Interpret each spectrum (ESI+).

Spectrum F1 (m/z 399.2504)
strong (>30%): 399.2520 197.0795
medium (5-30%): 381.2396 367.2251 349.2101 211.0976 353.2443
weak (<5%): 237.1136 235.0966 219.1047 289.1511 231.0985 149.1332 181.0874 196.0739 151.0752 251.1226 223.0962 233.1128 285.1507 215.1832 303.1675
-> Composition C25H35O4+; not identified further. Estimated probability 0.98. tR 10.0 min.
Peaks: 399.2520: C25H35O4+ (precursor); 381.2396: C25H33O3+ (loss of H2O); 367.2251: C24H31O3+ (loss of CH4O); 353.2443: C24H33O2+ (loss of CH2O2); 285.1507: C18H21O3+ (loss of C7H14O); 237.1136: C13H17O4+ (loss of C12H18); 235.0966: C13H15O4+ (loss of C12H20); 223.0962: C12H15O4+ (loss of C13H20); 211.0976: C11H15O4+ (loss of C14H20); 197.0795: C10H13O4+; 151.0752: C9H11O2+; 149.1332: C11H17+
Possible structures for C25H34O4 [M+H]+ (probability): COC1=C(OC)C(=O)C(CCCCCCCCCCc2ccccc2)=C(C)C1=O: 0.28; none of these: 0.72

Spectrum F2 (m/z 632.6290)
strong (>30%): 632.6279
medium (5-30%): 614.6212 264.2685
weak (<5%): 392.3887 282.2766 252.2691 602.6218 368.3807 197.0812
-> Cer 18:1;O2/24:0, C42H83NO3, [M+H-H2O]+; ceramide by its class-specific fragments. tR 9.9 min.
Peaks: 632.6279: C42H82NO2+ (precursor); 614.6212: C42H80NO+ (loss of H2O); 602.6218: C41H80NO+ (loss of CH2O); 392.3887: C26H50NO+; 282.2766: C18H36NO+; 264.2685: C18H34N+; 252.2691: C17H34N+

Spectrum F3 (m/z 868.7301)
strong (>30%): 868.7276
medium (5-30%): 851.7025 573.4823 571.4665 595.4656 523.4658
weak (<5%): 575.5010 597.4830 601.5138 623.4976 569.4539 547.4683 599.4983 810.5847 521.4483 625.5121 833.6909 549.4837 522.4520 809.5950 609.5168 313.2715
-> Precursor ion composition C55H98NO6+; no structure assigned. tR 9.8 min.
Peaks: 868.7276: C55H98NO6+ (precursor); 625.5121: C41H69O4+; 623.4976: C41H67O4+; 601.5138: C39H69O4+; 599.4983: C39H67O4+; 597.4830: C39H65O4+; 595.4656: C39H63O4+; 575.5010: C37H67O4+; 573.4823: C37H65O4+; 571.4665: C37H63O4+; 569.4539: C37H61O4+; 549.4837: C35H65O4+; 547.4683: C35H63O4+; 522.4520: C32H60NO4+; 313.2715: C19H37O3+

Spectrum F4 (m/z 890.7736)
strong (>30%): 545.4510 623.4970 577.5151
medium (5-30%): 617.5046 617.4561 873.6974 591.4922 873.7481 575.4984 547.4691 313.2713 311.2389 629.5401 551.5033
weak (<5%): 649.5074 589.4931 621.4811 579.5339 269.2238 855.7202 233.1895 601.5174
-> Composition C55H104NO7+; not identified further. Likely class: Glycerolipids. Estimated probability 0.92. tR 9.7 min.
Peaks: 873.7481: C55H101O7+ (loss of NH3); 649.5074: C39H69O7+; 591.4922: C37H67O5+; 577.5151: C37H69O4+; 575.4984: C37H67O4+; 551.5033: C35H67O4+; 547.4691: C35H63O4+; 545.4510: C35H61O4+; 313.2713: C19H37O3+; 311.2389: C22H31O+

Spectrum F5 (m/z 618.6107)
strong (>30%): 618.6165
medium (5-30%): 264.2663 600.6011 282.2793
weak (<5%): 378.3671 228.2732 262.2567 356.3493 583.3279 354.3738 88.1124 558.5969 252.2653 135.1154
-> Fragments are those of a ceramide. Mass fits Cer 18:1;O2/23:0, C41H81NO3, as [M+H-H2O]+. tR 9.7 min.
Peaks: 618.6165: C41H80NO2+ (precursor); 600.6011: C41H78NO+ (loss of H2O); 558.5969: C39H76N+ (loss of C2H4O2); 356.3493: C22H46NO2+; 354.3738: C23H48NO+; 282.2793: C18H36NO+; 264.2663: C18H34N+; 88.1124: C5H14N+

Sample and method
Sample origin: Mus musculus
Material: kidney
Health: control
Genotype: db/m
Enos background: +/+
Study: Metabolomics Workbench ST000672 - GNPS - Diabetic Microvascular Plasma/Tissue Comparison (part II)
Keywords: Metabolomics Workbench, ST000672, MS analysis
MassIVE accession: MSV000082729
